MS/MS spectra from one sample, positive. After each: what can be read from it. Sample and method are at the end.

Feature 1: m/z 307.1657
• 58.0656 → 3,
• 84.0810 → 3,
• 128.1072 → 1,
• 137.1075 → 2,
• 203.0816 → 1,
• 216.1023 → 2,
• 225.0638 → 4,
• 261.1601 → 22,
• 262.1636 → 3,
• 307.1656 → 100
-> Composition C16H23N2O4+; not identified further. Retention time: 0.7 min.
Fragment ions: 307.1656 precursor | 261.1601 C15H21N2O2+ | 216.1023 C13H14NO2+ | 203.0816 C11H11N2O2+ | 137.1075 C8H13N2+ | 128.1072 C7H14NO+ | 84.0810 C5H10N+ | 58.0656 C3H8N+

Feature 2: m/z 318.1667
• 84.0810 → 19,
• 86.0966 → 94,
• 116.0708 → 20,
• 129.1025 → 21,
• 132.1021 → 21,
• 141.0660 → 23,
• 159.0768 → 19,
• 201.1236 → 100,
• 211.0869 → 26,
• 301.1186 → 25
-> Likely formula C13H23N3O6 ([M+H]+, ion C13H24N3O6+). Retention time: 0.7 min.
Fragment ions: 201.1236 C9H17N2O3+ | 159.0768 C6H11N2O3+ | 141.0660 C6H9N2O2+ | 132.1021 C6H14NO2+ | 129.1025 C6H13N2O+ | 116.0708 C5H10NO2+ | 86.0966 C5H12N+ | 84.0810 C5H10N+

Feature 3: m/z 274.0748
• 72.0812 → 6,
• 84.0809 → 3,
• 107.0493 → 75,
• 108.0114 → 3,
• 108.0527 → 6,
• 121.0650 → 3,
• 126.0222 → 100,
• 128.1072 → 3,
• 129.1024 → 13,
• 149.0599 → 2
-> Likely formula C11H15NO5S ([M+H]+, ion C11H16NO5S+). Retention time: 0.8 min.
Structure candidates for C11H15NO5S [M+H]+, most likely first: 2-[3-(4-hydroxyphenyl)propanoylamino]ethanesulfonic acid, O=C(CCc1ccc(O)cc1)NCCS(=O)(=O)O (in silico) (0.22) | none of these (0.78)
Fragment ions: 126.0222 C2H8NO3S+ | 107.0493 C7H7O+ | 72.0812 C4H10N+

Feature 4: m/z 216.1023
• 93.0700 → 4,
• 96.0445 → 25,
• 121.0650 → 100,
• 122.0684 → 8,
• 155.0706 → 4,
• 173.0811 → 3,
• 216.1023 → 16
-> Likely formula C13H13NO2 ([M+H]+, ion C13H14NO2+). Retention time: 0.8 min.
Fragment ions: 216.1023 precursor | 121.0650 C8H9O+ | 96.0445 C5H6NO+ | 93.0700 C7H9+

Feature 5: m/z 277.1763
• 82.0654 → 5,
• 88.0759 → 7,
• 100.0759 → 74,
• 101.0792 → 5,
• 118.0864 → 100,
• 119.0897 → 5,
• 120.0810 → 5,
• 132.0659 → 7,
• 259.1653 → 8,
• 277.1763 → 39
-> Likely formula C12H24N2O5 ([M+H]+, ion C12H25N2O5+). Retention time: 0.8 min.
Fragment ions: 277.1763 precursor | 259.1653 C12H23N2O4+ | 132.0659 C5H10NO3+ | 120.0810 C8H10N+ | 118.0864 C5H12NO2+ | 100.0759 C5H10NO+ | 88.0759 C4H10NO+ | 82.0654 C5H8N+

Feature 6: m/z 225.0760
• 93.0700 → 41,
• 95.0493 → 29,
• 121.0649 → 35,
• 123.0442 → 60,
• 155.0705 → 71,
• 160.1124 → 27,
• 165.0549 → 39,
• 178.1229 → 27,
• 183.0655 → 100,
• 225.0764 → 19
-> Likely formula C11H12O5 ([M+H]+, ion C11H13O5+). Retention time: 0.8 min.
Structure candidates for C11H12O5 [M+H]+, most likely first: COc1cc(C=O)cc(OC)c1OC(C)=O (0.24) | none of these (0.76)
Fragment ions: 225.0764 precursor | 183.0655 C9H11O4+ | 165.0549 C9H9O3+ | 155.0705 C8H11O3+ | 123.0442 C7H7O2+ | 121.0649 C8H9O+ | 95.0493 C6H7O+ | 93.0700 C7H9+

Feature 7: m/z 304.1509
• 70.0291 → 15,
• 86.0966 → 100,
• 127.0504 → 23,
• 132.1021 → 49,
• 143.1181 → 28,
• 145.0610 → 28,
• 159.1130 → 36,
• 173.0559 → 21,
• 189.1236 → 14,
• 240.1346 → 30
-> Likely formula C12H21N3O6 ([M+H]+, ion C12H22N3O6+). Retention time: 0.8 min.
Structure candidates for C12H21N3O6 [M+H]+, most likely first: Asp-Gly-Ile, CCC(C)C(NC(=O)CNC(=O)C(N)CC(=O)O)C(=O)O (0.12) | Asp-Gly-Leu, CC(C)CC(NC(=O)CNC(=O)C(N)CC(=O)O)C(=O)O (0.05) | Gly-Asp-Ile, CCC(C)C(NC(=O)C(CC(=O)O)NC(=O)CN)C(=O)O (0.03) | none of these (0.80)
Fragment ions: 240.1346 C11H18N3O3+ | 189.1236 C8H17N2O3+ | 173.0559 C6H9N2O4+ | 159.1130 C7H15N2O2+ | 145.0610 C5H9N2O3+ | 143.1181 C7H15N2O+ | 132.1021 C6H14NO2+ | 127.0504 C5H7N2O2+ | 86.0966 C5H12N+ | 70.0291 C3H4NO+

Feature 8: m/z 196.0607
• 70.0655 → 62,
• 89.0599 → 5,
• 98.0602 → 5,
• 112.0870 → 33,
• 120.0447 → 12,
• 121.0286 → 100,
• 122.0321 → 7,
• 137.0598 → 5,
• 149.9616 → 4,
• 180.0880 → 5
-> Likely formula C9H9NO4 ([M+H]+, ion C9H10NO4+). Retention time: 0.8 min.
Fragment ions: 137.0598 C8H9O2+ | 121.0286 C7H5O2+ | 120.0447 C7H6NO+ | 98.0602 C5H8NO+

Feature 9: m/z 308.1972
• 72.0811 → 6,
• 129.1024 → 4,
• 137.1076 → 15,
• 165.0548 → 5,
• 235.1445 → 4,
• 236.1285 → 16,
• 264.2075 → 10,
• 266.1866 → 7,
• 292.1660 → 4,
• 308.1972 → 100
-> Likely formula C16H25N3O3 ([M+H]+, ion C16H26N3O3+). Retention time: 0.8 min.
Fragment ions: 308.1972 precursor | 292.1660 C15H22N3O3+ | 266.1866 C14H24N3O2+ | 264.2075 C15H26N3O+ | 236.1285 C13H18NO3+ | 235.1445 C13H19N2O2+ | 165.0548 C9H9O3+ | 137.1076 C8H13N2+ | 129.1024 C6H13N2O+ | 72.0811 C4H10N+

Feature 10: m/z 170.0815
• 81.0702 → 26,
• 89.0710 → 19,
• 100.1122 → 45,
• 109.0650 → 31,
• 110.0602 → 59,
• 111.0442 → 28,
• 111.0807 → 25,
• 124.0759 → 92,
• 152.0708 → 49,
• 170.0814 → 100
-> Likely formula C8H11NO3 ([M+H]+, ion C8H12NO3+). Retention time: 0.8 min.
Fragment ions: 170.0814 precursor | 152.0708 C8H10NO2+ | 124.0759 C7H10NO+ | 111.0807 C7H11O+ | 111.0442 C6H7O2+ | 110.0602 C6H8NO+ | 109.0650 C7H9O+ | 81.0702 C6H9+

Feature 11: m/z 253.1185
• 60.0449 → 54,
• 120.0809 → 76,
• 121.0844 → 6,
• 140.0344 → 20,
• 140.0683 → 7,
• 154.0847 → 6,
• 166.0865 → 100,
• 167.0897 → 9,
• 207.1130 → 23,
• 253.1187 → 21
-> [M+H]+ of C12H16N2O4. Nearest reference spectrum Ser-phe, NC(CO)C(=O)NC(Cc1ccccc1)C(=O)O; the fit is partial, so an isomer is as likely. Retention time: 0.8 min.
Fragment ions: 253.1187 precursor | 207.1130 C11H15N2O2+ | 166.0865 C9H12NO2+ | 120.0809 C8H10N+ | 60.0449 C2H6NO+

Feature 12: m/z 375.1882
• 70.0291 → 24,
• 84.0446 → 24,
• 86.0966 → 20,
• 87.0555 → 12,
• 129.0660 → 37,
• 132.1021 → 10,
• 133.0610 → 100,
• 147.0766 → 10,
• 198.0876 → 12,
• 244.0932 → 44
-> Likely formula C15H26N4O7 ([M+H]+, ion C15H27N4O7+). Retention time: 0.8 min.
Fragment ions: 244.0932 C9H14N3O5+ | 198.0876 C8H12N3O3+ | 147.0766 C5H11N2O3+ | 133.0610 C4H9N2O3+ | 132.1021 C6H14NO2+ | 129.0660 C5H9N2O2+ | 87.0555 C3H7N2O+ | 86.0966 C5H12N+ | 84.0446 C4H6NO+ | 70.0291 C3H4NO+

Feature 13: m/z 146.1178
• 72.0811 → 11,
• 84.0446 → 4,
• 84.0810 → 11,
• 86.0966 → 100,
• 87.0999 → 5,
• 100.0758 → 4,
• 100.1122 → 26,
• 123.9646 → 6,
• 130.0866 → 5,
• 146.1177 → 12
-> Composition C7H16NO2+; not identified further. Likely class: Carboxylic acids and derivatives. Retention time: 0.9 min.
Fragment ions: 146.1177 precursor | 130.0866 C6H12NO2+ | 100.1122 C6H14N+ | 100.0758 C5H10NO+ | 86.0966 C5H12N+ | 84.0810 C5H10N+ | 84.0446 C4H6NO+ | 72.0811 C4H10N+

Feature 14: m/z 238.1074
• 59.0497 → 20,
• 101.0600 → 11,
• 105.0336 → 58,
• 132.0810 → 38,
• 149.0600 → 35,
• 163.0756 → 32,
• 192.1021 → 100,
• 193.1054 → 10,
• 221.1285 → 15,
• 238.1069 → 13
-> Likely formula C12H15NO4 ([M+H]+, ion C12H16NO4+). Retention time: 0.9 min.
Fragment ions: 238.1069 precursor | 192.1021 C11H14NO2+ | 163.0756 C10H11O2+ | 149.0600 C9H9O2+ | 132.0810 C9H10N+ | 105.0336 C7H5O+ | 101.0600 C5H9O2+ | 59.0497 C3H7O+

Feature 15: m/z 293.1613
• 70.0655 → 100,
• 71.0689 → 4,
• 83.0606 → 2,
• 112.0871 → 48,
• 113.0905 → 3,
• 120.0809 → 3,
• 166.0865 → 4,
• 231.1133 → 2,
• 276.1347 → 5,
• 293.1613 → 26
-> Best ion formula, uncertain: C14H21N4O3+. Retention time: 0.9 min.
Fragment ions: 293.1613 precursor | 276.1347 C14H18N3O3+ | 112.0871 C5H10N3+ | 70.0655 C4H8N+

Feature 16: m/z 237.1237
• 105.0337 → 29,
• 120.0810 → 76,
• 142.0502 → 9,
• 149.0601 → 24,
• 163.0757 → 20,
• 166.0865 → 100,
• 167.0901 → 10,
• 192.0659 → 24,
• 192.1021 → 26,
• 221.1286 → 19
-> Likely formula C12H16N2O3 ([M+H]+, ion C12H17N2O3+). Retention time: 1.0 min.
Fragment ions: 192.1021 C11H14NO2+ | 192.0659 C10H10NO3+ | 166.0865 C9H12NO2+ | 163.0757 C10H11O2+ | 149.0601 C9H9O2+ | 142.0502 C6H8NO3+ | 120.0810 C8H10N+ | 105.0337 C7H5O+

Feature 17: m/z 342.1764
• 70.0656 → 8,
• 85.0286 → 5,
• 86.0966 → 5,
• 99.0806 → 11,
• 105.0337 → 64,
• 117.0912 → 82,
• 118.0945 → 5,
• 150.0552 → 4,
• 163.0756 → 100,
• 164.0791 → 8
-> Composition C13H28NO9+; not identified further. Retention time: 1.0 min.
Fragment ions: 163.0756 C10H11O2+ | 150.0552 C8H8NO2+ | 117.0912 C6H13O2+ | 105.0337 C7H5O+ | 99.0806 C6H11O+ | 85.0286 C4H5O2+

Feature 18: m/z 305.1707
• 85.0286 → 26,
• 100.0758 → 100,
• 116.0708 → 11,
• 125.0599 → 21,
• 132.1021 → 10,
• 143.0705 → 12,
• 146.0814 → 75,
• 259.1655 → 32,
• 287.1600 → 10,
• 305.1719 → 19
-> Likely formula C13H24N2O6 ([M+H]+, ion C13H25N2O6+). Likely class: Carboxylic acids and derivatives. Retention time: 1.1 min.
Fragment ions: 305.1719 precursor | 287.1600 C13H23N2O5+ | 259.1655 C12H23N2O4+ | 146.0814 C6H12NO3+ | 143.0705 C7H11O3+ | 132.1021 C6H14NO2+ | 125.0599 C7H9O2+ | 116.0708 C5H10NO2+ | 100.0758 C5H10NO+ | 85.0286 C4H5O2+

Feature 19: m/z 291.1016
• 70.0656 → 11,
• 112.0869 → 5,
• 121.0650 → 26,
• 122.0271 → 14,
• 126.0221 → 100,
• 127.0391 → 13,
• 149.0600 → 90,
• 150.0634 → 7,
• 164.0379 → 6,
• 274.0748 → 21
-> Likely formula C11H15NO5S ([M+NH4]+, ion C11H19N2O5S+). Retention time: 1.1 min.
Structure candidates for C11H15NO5S [M+NH4]+, most likely first: O=C(CCc1cccc(O)c1)NCCS(=O)(=O)O (in silico) (0.15) | none of these (0.85)
Fragment ions: 274.0748 C11H16NO5S+ | 164.0379 C5H10NO3S+ | 149.0600 C9H9O2+ | 127.0391 C6H7O3+ | 126.0221 C2H8NO3S+ | 122.0271 C3H8NO2S+ | 121.0650 C8H9O+ | 70.0656 C4H8N+

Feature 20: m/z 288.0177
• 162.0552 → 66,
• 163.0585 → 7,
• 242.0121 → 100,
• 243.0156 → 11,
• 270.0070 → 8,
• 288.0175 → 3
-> Composition C10H10NO7S+; not identified further. Retention time: 1.2 min.
Fragment ions: 288.0175 precursor | 270.0070 C10H8NO6S+ | 242.0121 C9H8NO5S+ | 162.0552 C9H8NO2+

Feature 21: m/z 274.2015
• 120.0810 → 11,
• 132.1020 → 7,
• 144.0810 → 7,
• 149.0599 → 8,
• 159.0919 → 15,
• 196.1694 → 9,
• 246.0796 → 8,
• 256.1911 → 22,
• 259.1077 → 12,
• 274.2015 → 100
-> Likely formula C14H27NO4 ([M+H]+, ion C14H28NO4+). Retention time: 1.2 min.
Structure candidates for C14H27NO4 [M+H]+, most likely first: CC1NC(CCCCCC(O)CC(=O)O)CCC1O (in silico) (0.11) | none of these (0.89)
Fragment ions: 274.2015 precursor | 256.1911 C14H26NO3+ | 196.1694 C12H22NO+ | 149.0599 C9H9O2+ | 144.0810 C10H10N+ | 132.1020 C6H14NO2+ | 120.0810 C8H10N+

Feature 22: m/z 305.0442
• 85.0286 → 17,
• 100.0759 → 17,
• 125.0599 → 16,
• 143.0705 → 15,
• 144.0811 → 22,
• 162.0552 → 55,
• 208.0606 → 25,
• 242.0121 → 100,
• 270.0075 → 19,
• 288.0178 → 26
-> Likely formula C10H9NO7S ([M+NH4]+, ion C10H13N2O7S+). Retention time: 1.2 min.
Structure candidates for C10H9NO7S [M+NH4]+, most likely first: O=C(O)CC1C(=O)Nc2ccc(OS(=O)(=O)O)cc21 (in silico) (0.09) | O=C(O)Cc1c[nH]c2ccc(OS(=O)(=O)O)c(O)c12 (in silico) (0.03) | none of these (0.88)
Fragment ions: 288.0178 C10H10NO7S+ | 270.0075 C10H8NO6S+ | 242.0121 C9H8NO5S+ | 208.0606 C10H10NO4+ | 162.0552 C9H8NO2+ | 144.0811 C10H10N+ | 143.0705 C7H11O3+ | 125.0599 C7H9O2+ | 100.0759 C5H10NO+ | 85.0286 C4H5O2+

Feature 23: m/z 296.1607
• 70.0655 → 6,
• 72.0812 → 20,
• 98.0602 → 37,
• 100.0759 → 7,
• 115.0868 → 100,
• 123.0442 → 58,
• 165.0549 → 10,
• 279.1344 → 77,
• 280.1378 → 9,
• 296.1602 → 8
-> Composition C14H22N3O4+; not identified further. Retention time: 1.2 min.
Fragment ions: 296.1602 precursor | 279.1344 C14H19N2O4+ | 165.0549 C9H9O3+ | 123.0442 C7H7O2+ | 115.0868 C5H11N2O+ | 100.0759 C5H10NO+ | 98.0602 C5H8NO+ | 72.0812 C4H10N+ | 70.0655 C4H8N+

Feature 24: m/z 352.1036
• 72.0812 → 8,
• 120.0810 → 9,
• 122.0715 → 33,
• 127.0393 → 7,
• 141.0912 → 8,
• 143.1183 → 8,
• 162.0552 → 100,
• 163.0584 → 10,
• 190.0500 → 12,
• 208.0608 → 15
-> Composition C16H18NO8+; not identified further. Retention time: 1.2 min.
Fragment ions: 208.0608 C10H10NO4+ | 190.0500 C10H8NO3+ | 162.0552 C9H8NO2+ | 141.0912 C8H13O2+ | 127.0393 C6H7O3+ | 120.0810 C8H10N+ | 72.0812 C4H10N+

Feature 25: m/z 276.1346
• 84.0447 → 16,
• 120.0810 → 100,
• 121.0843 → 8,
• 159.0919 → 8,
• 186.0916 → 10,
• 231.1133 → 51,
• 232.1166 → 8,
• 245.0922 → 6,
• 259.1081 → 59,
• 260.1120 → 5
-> Composition C14H18N3O3+; not identified further. Retention time: 1.2 min.
Structure candidates for C14H17N3O3 [M+H]+, most likely first: Cyclo(S-Phe-S-Gln), NC(=O)CCC1NC(=O)C(Cc2ccccc2)NC1=O (0.30) | none of these (0.70)
Fragment ions: 259.1081 C14H15N2O3+ | 245.0922 C13H13N2O3+ | 231.1133 C13H15N2O2+ | 186.0916 C12H12NO+ | 159.0919 C10H11N2+ | 120.0810 C8H10N+ | 84.0447 C4H6NO+

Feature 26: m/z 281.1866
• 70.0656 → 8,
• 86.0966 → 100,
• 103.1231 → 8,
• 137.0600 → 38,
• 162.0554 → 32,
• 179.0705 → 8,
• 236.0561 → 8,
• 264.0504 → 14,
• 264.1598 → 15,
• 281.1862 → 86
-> Likely formula C15H24N2O3 ([M+H]+, ion C15H25N2O3+). Retention time: 1.2 min.
Structure candidates for C15H24N2O3 [M+H]+, most likely first: COc1cc(CCC(=O)NCCCCCN)ccc1O (in silico) (0.19) | none of these (0.81)
Fragment ions: 281.1862 precursor | 264.1598 C15H22NO3+ | 179.0705 C10H11O3+ | 137.0600 C8H9O2+ | 103.1231 C5H15N2+ | 86.0966 C5H12N+ | 70.0656 C4H8N+

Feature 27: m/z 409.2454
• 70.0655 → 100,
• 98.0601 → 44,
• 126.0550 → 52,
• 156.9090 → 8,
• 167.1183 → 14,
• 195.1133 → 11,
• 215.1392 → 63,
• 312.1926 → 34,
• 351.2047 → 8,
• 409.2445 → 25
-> Likely formula C20H32N4O5 ([M+H]+, ion C20H33N4O5+). Likely class: Polypeptides. Retention time: 1.3 min.
Structure candidates for C20H32N4O5 [M+H]+, most likely first: CC(C)C(NC(=O)C1CCCN1C(=O)C1CCCN1C(=O)C1CCCN1)C(=O)O (in silico) (0.22) | none of these (0.78)
Fragment ions: 409.2445 precursor | 312.1926 C15H26N3O4+ | 215.1392 C10H19N2O3+ | 195.1133 C10H15N2O2+ | 167.1183 C9H15N2O+ | 126.0550 C6H8NO2+ | 98.0601 C5H8NO+ | 70.0655 C4H8N+

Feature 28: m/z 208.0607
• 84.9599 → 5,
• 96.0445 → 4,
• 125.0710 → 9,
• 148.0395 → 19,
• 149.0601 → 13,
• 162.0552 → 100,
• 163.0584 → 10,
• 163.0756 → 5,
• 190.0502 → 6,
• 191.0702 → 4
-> Likely formula C10H9NO4 ([M+H]+, ion C10H10NO4+). Retention time: 1.3 min.
Structure candidates for C10H9NO4 [M+H]+, most likely first: 2-(6-hydroxy-2-oxo-1,3-dihydroindol-3-yl)acetic acid, O=C(O)CC1C(=O)Nc2cc(O)ccc21 (0.11) | 2-(5-hydroxy-2-oxo-1,3-dihydroindol-3-yl)acetic acid, O=C(O)CC1C(=O)Nc2ccc(O)cc21 (in silico) (0.04) | 2-(7-hydroxy-2-oxo-1,3-dihydroindol-3-yl)acetic acid, O=C(O)CC1C(=O)Nc2c(O)cccc21 (0.04) | none of these (0.81)
Fragment ions: 190.0502 C10H8NO3+ | 162.0552 C9H8NO2+ | 149.0601 C9H9O2+ | 148.0395 C8H6NO2+ | 96.0445 C5H6NO+

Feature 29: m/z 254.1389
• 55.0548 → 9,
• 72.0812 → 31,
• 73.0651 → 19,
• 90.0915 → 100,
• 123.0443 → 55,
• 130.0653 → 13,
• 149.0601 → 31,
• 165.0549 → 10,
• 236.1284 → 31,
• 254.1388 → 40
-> Likely formula C13H19NO4 ([M+H]+, ion C13H20NO4+). Likely class: Phenols. Retention time: 1.3 min.
Fragment ions: 254.1388 precursor | 236.1284 C13H18NO3+ | 165.0549 C9H9O3+ | 149.0601 C9H9O2+ | 130.0653 C9H8N+ | 123.0443 C7H7O2+ | 90.0915 C4H12NO+ | 73.0651 C4H9O+ | 72.0812 C4H10N+ | 55.0548 C4H7+

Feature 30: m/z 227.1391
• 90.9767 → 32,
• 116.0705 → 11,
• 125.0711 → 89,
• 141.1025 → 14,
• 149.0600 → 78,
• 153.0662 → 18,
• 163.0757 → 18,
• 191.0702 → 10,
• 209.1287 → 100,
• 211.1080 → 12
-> Likely formula C11H18N2O3 ([M+H]+, ion C11H19N2O3+). Likely class: Carboxylic acids and derivatives. Retention time: 1.3 min.
Structure candidates for C11H18N2O3 [M+H]+, most likely first: Cyclo-(L-Pro-4-OH-Leu), CC(C)(O)CC1NC(=O)C2CCCN2C1=O (0.08) | cyclo(2-Hydroxy-Pro-Leu), CC(C)CC1NC(=O)C2(O)CCCN2C1=O (0.07) | none of these (0.85)
Fragment ions: 211.1080 C10H15N2O3+ | 209.1287 C11H17N2O2+ | 163.0757 C10H11O2+ | 153.0662 C7H9N2O2+ | 149.0600 C9H9O2+ | 141.1025 C7H13N2O+ | 125.0711 C6H9N2O+ | 116.0705 C5H10NO2+

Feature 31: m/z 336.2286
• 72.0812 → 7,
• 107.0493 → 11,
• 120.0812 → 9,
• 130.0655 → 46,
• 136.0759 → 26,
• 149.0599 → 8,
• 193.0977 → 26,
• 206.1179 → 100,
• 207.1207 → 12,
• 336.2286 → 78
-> Likely formula C18H29N3O3 ([M+H]+, ion C18H30N3O3+). Retention time: 1.4 min.
Structure candidates for C18H29N3O3 [M+H]+, most likely first: CC(=O)NCCCCNCCCNC(=O)CCc1ccc(O)cc1 (in silico) (0.18) | CC(=O)NCCCNCCCCNC(=O)CCc1ccc(O)cc1 (in silico) (0.03) | none of these (0.79)
Fragment ions: 336.2286 precursor | 206.1179 C12H16NO2+ | 193.0977 C10H13N2O2+ | 149.0599 C9H9O2+ | 136.0759 C8H10NO+ | 130.0655 C9H8N+ | 120.0812 C8H10N+ | 107.0493 C7H7O+ | 72.0812 C4H10N+

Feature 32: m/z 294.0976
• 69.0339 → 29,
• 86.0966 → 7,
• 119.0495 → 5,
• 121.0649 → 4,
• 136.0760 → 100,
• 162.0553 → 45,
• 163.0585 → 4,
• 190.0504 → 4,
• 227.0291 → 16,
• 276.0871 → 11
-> Likely formula C14H15NO6 ([M+H]+, ion C14H16NO6+). Retention time: 1.5 min.
Fragment ions: 276.0871 C14H14NO5+ | 162.0553 C9H8NO2+ | 136.0760 C8H10NO+ | 119.0495 C8H7O+ | 69.0339 C4H5O+

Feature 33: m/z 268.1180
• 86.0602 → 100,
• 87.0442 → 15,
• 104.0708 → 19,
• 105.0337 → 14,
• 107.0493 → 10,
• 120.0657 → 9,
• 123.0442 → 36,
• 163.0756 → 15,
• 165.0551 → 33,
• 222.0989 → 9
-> Likely formula C13H17NO5 ([M+H]+, ion C13H18NO5+). Retention time: 1.5 min.
Structure candidates for C13H17NO5 [M+H]+, most likely first: O=C(O)CCCNC(=O)CCc1ccc(O)c(O)c1 (in silico) (0.22) | none of these (0.78)
Fragment ions: 165.0551 C9H9O3+ | 163.0756 C10H11O2+ | 123.0442 C7H7O2+ | 120.0657 C4H10NO3+ | 107.0493 C7H7O+ | 105.0337 C7H5O+ | 104.0708 C4H10NO2+ | 87.0442 C4H7O2+ | 86.0602 C4H8NO+

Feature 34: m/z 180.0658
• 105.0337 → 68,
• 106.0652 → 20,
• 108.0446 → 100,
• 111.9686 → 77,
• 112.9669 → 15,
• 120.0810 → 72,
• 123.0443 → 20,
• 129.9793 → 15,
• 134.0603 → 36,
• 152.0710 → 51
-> Composition C9H10NO3+; not identified further. Retention time: 1.5 min.
Fragment ions: 152.0710 C8H10NO2+ | 134.0603 C8H8NO+ | 123.0443 C7H7O2+ | 108.0446 C6H6NO+ | 106.0652 C7H8N+ | 105.0337 C7H5O+

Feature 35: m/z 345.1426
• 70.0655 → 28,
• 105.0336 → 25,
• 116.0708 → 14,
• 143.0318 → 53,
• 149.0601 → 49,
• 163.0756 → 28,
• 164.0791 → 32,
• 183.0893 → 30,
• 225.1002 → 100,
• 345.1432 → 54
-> Likely formula C16H22N2O5 ([M+Na]+, ion C16H22N2NaO5+). Another ion of the same compound would help confirm this. Retention time: 1.5 min.
Fragment ions: 345.1432 precursor | 225.1002 C12H14N2NaO+ | 183.0893 C10H12N2Na+ | 163.0756 C10H11O2+ | 149.0601 C9H9O2+ | 143.0318 C4H8NaO4+ | 116.0708 C5H10NO2+ | 105.0336 C7H5O+ | 70.0655 C4H8N+

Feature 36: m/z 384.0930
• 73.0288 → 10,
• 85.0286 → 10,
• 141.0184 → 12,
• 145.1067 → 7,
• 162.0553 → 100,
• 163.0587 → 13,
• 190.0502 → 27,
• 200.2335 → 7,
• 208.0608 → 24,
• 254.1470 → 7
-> Composition C16H18NO10+; not identified further. Retention time: 1.5 min.
Fragment ions: 208.0608 C10H10NO4+ | 190.0502 C10H8NO3+ | 162.0553 C9H8NO2+ | 141.0184 C6H5O4+ | 85.0286 C4H5O2+ | 73.0288 C3H5O2+

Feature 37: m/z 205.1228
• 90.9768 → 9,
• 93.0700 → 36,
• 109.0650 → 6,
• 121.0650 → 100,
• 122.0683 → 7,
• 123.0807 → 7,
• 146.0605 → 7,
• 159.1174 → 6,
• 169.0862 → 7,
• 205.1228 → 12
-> Composition C13H17O2+; not identified further. Retention time: 1.6 min.
Fragment ions: 205.1228 precursor | 159.1174 C12H15+ | 123.0807 C8H11O+ | 121.0650 C8H9O+ | 109.0650 C7H9O+ | 93.0700 C7H9+

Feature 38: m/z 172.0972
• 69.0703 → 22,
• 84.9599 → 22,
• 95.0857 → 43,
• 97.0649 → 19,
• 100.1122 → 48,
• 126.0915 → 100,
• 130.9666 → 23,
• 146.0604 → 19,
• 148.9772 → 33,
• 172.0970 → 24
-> Composition C8H14NO3+; not identified further. Retention time: 1.6 min.
Fragment ions: 172.0970 precursor | 126.0915 C7H12NO+ | 100.1122 C6H14N+ | 97.0649 C6H9O+ | 95.0857 C7H11+ | 69.0703 C5H9+

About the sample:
Sample origin: Mus musculus
MS platform: Q Exactive
Material: feces
Method: C18 positive mode DDA Q Exactive
Data set: Maternal Infant Mouse Antibiotics
